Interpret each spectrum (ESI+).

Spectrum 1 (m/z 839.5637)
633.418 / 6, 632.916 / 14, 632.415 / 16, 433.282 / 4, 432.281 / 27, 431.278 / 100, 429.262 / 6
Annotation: The ion is C48H80NaO10+. Likely class: Steroids and steroid derivatives. It comes off at 5.3 min.

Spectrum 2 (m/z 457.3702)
249.188 / 21 = C16H25O2+, 204.184 / 20, 203.181 / 100 = C15H23+, 191.181 / 69 = C14H23+, 189.166 / 34 = C14H21+, 167.109 / 10, 163.151 / 18, 161.134 / 9 = C12H17+, 147.118 / 11 = C11H15+, 135.118 / 11 = C10H15+, 133.102 / 10 = C10H13+, 121.102 / 15 = C9H13+, 109.102 / 10 = C8H13+, 95.087 / 11 = C7H11+
Annotation: The ion is C30H49O3+. Likely class: Prenol lipids. It comes off at 7.9 min.

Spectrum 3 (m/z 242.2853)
242.285 / 100 = C16H36N+ precursor, 149.014 / 7, 85.102 / 19 = C6H13+ (loss of C10H23N), 83.085 / 5, 71.086 / 18 = C5H11+ (loss of C11H25N)
Annotation: The ion is C16H36N+. Likely class: Organonitrogen compounds. It comes off at 6.9 min.

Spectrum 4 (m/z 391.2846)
356.267 / 16, 355.263 / 100 = C24H35O2+ (loss of 2 H2O), 337.255 / 18 = C24H33O+ (loss of 3 H2O), 215.180 / 17 = C16H23+ (loss of C8H16O4), 213.163 / 23, 199.148 / 16 = C15H19+ (loss of C9H20O4), 161.133 / 21 = C12H17+, 159.118 / 21 = C12H15+, 147.118 / 26 = C11H15+, 145.102 / 18 = C11H13+, 135.117 / 14 = C10H15+, 133.102 / 13 = C10H13+, 131.086 / 14 = C10H11+, 121.103 / 16 = C9H13+
Annotation: Level 2: cholic acid | C24H40O5 | [M+H-H2O]+ | CC(CCC(=O)O)C1CCC2C3C(O)CC4CC(O)CCC4(C)C3CC(O)C12C. Class: Lipids and lipid-like molecules / Steroids and steroid derivatives. It comes off at 5.6 min.

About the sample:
Species: Mus musculus
Instrument: maXis
Preparation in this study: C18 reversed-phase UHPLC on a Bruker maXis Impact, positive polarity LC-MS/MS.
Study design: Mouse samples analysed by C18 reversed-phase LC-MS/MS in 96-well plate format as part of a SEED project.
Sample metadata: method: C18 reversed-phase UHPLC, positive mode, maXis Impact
Study: SEED - select analysis files
